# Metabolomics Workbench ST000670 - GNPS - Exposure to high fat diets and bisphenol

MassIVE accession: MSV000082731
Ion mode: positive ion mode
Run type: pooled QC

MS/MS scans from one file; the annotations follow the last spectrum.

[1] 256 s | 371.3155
strong (>30%): 129.055 [C6H9O3+] 147.064 [C6H11O4+] 259.197 371.314 [precursor]
medium (5-30%): 57.072 59.061 71.086 [C5H11+] 83.052 101.059 [C5H9O2+] 111.043 [C6H7O2+] 111.054 161.144 241.179 [C14H25O3+] 326.337
weak (<5%): 55.055 59.070
[2] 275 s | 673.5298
strong (>30%): 184.073 [C5H15NO4P+] 451.376 673.527 [precursor]
weak (<5%): 409.279 [C19H42N2O5P+] 614.179 655.509
[3] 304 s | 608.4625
strong (>30%): 184.072 608.461 [precursor]
medium (5-30%): 354.372 [C23H48NO+] 363.167 419.231 425.339 [C22H50O5P+] 508.438 [C31H58NO4+]
weak (<5%): 59.061 445.385 463.383 492.339 508.367 508.421 573.462 590.479 591.392 591.473
[4] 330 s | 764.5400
strong (>30%): 575.502 [C37H67O4+] 689.558 740.542
medium (5-30%): 184.073 [C5H15NO4P+] 557.512 [C34H69O5+] 617.176 740.501 747.505
weak (<5%): 313.271 369.359 579.533
[5] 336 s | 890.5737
strong (>30%): 613.517 [C40H69O4+] 780.552 800.547
medium (5-30%): 327.289 [C20H39O3+] 617.450 873.550 [C46H82O13P+ (NH3 lost)] 890.575 [precursor]
weak (<5%): 184.073 [C5H15NO4P+] 741.447
[6] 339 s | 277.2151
strong (>30%): 235.169 [C15H23O2+ (C3H6 lost)] 277.215 [precursor]
medium (5-30%): 179.107 [C11H15O2+ (C7H14 lost)]
weak (<5%): 57.072
[7] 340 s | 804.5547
strong (>30%): 804.551 [precursor]
medium (5-30%): 184.073 [C5H15NO4P+] 219.175 [C15H23O+] 220.178
weak (<5%): 221.180 787.532 [C46H76O8P+ (NH3 lost)] 801.974
[8] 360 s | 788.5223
strong (>30%): 184.073 [C5H15NO4P+] 647.502 [C43H67O4+] 782.566 788.523 [precursor]
medium (5-30%): 361.272 [C23H37O3+]
weak (<5%): 502.325 [C26H49NO6P+] 599.498 603.533 [C39H71O4+]
[9] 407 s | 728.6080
strong (>30%): 264.268 [C18H34N+] 548.539 [C36H70NO2+] 710.590 [C42H80NO7+ (H2O lost)] 728.603 [precursor]
medium (5-30%): 530.529 [C36H68NO+] 566.548 [C36H72NO3+] 587.533
weak (<5%): 282.280 [C18H36NO+] 518.533
[10] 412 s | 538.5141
strong (>30%): 264.267 [C18H34N+] 520.505 [C34H66NO2+ (H2O lost)]
medium (5-30%): 252.268 [C17H34N+] 282.278 [C18H36NO+] 301.064 502.498 [C34H64NO+ (2 H2O lost)] 538.519 [precursor]
weak (<5%): 490.503 505.101 520.444
[11] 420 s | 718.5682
strong (>30%): 184.072 [C5H15NO4P+] 718.572 [precursor]
medium (5-30%): 429.372 577.516 [C37H69O4+]
weak (<5%): 165.089 716.262
[12] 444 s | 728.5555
strong (>30%): 337.274 [C21H37O3+] 728.558 [precursor]
medium (5-30%): 392.292 587.539 [C39H71O3+]
weak (<5%): 294.316 307.299 [C21H39O+] 460.282 [C23H43NO6P+] 710.549
[13] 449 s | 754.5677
strong (>30%): 613.555 [C41H73O3+] 754.575 [precursor]
medium (5-30%): 589.554 [C39H73O3+] 730.573
[14] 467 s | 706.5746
strong (>30%): 565.553 [C37H73O3+] 706.572 [precursor]
medium (5-30%): 617.179
weak (<5%): 579.530 591.563 664.451 677.576
[15] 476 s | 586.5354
strong (>30%): 313.273 [C19H37O3+] 551.502 [C35H67O4+ (H2O + NH3 lost)]
medium (5-30%): 569.512 [C35H69O5+ (NH3 lost)] 586.538 [precursor]
weak (<5%): 264.267 369.350
[16] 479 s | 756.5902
strong (>30%): 337.273 [C21H37O3+] 756.587 [precursor]
medium (5-30%): 413.265 [C19H42O7P+] 420.322 [C22H47NO4P+] 615.570 [C41H75O3+]
weak (<5%): 184.072 [C5H15NO4P+] 263.236 301.138 322.348 335.330 [C23H43O+] 369.349 [C27H45+] 370.352 371.364 460.282 [C23H43NO6P+]
[17] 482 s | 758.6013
strong (>30%): 617.586 [C41H77O3+]
medium (5-30%): 184.073 [C5H15NO4P+]
weak (<5%): 617.506
[18] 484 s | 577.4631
strong (>30%): 369.351 [C27H45+] 383.329 [C27H43O+]
medium (5-30%): 257.226 [C19H29+] 577.464 [precursor]
weak (<5%): 161.131 265.260
[19] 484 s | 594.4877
strong (>30%): 369.350 [C27H45+] 576.572
medium (5-30%): 236.236 [C16H30N+] 264.268 [C18H34N+] 383.328 [C27H43O+] 577.456 [C39H61O3+ (NH3 lost)] 577.516 594.487 [precursor]
weak (<5%): 147.117 161.132 243.211 [C18H27+] 558.558
[20] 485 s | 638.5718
strong (>30%): 339.289 [C21H39O3+] 603.534 [C39H71O4+ (H2O + NH3 lost)] 638.571 [precursor]
medium (5-30%): 621.545 [C39H73O5+ (NH3 lost)]

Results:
1 (371.3155): Ion C22H43O4+, likely [M+H]+ of C22H42O4; structure open. Class: Fatty Acyls.
Candidates for C22H42O4 [M+H]+, with the chance of each: 30% Di(2-ethylhexyl) adipate, CCCCC(CC)COC(=O)CCCCC(=O)OCC(CC)CCCC | 12% Dioctyl adipate, CCCCCCCCOC(=O)CCCCC(=O)OCCCCCCCC | 4% bis(6-methylheptyl) hexanedioate, CC(C)CCCCCOC(=O)CCCCC(=O)OCCCCCC(C)C | 54% not listed
2 (673.5298): Lipid: SM 32:2;O2 (C37H73N2O6P, [M+H]+).
3 (608.4625): lysophosphatidylcholine; LPC 24:0; C32H66NO7P; [M+H]+. Branching and the place of the chain on the backbone are not determined.
4 (764.5400): Formula only (level 4): ion C40H79NO10P+; adduct uncertain.
5 (890.5737): Ion formula C46H85NO13P+; adduct and structure open. Class: Glycerophospholipids.
6 (277.2151): Ion C18H29O2+, likely [M+H]+ of C18H28O2; structure open. (p = 0.97)
7 (804.5547): Level 3: PC 38:7 | C46H78NO8P | [M+H]+. Only the total of carbons and double bonds is known.
8 (788.5223): Ion formula C45H75NO8P+; adduct and structure open. Class: Glycerophospholipids. (p = 0.97)
9 (728.6080): Ion C42H82NO8+, likely [M+H]+ of C42H81NO8; structure open. Class: Sphingolipids.
10 (538.5141): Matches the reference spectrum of Cer 18:1;O2/16:0: C34H67NO3, ion [M+H]+. Belongs to ceramide.
11 (718.5682): Ion C40H81NO7P+, likely [M+H]+ of C40H80NO7P; structure open. Class: Glycerophospholipids. (p = 0.93)
12 (728.5555): Ion formula C41H79NO7P+; adduct and structure open. Class: Glycerophospholipids. (p = 0.99)
13 (754.5677): Ion formula C43H81NO7P+; adduct and structure open. Class: Glycerophospholipids.
14 (706.5746): Ion formula C39H81NO7P+; adduct and structure open. Class: Glycerophospholipids. (p = 0.98)
15 (586.5354): Ion C35H72NO5+, likely [M+NH4]+ of C35H68O5; structure open. (p = 0.99)
16 (756.5902): Ion formula C43H83NO7P+; adduct and structure open. (p = 1.00)
17 (758.6013): Ion formula C43H85NO7P+; adduct and structure open. Class: Glycerophospholipids. (p = 0.98)
18 (577.4631): Ion formula C39H61O3+; adduct and structure open. Another ion of the same compound would help confirm this.
19 (594.4877): Ion C39H64NO3+, likely [M+NH4]+ of C39H60O3; structure open. Class: Steroids and steroid derivatives. (p = 0.94).
Candidates for C39H60O3 [M+NH4]+, with the chance of each: 21% CC(C)CCCC(C)C1CCC2C3CC=C4CC(OC(=O)CCCCCOc5ccccc5)CCC4(C)C3CCC12C | 19% CCCCCOc1ccc(C(=O)OC2CCC3(C)C(=CCC4C3CCC3(C)C(C(C)CCCC(C)C)CCC43)C2)cc1 | 14% CCCCCCCCC1CCC2C3CC=C4CC(OC(=O)Oc5ccc(CCCCC)cc5)CCC4(C)C3CCC12C | 46% not listed
20 (638.5718): Ion C39H76NO5+, likely [M+NH4]+ of C39H72O5; structure open. Class: Glycerolipids. (p = 1.00)
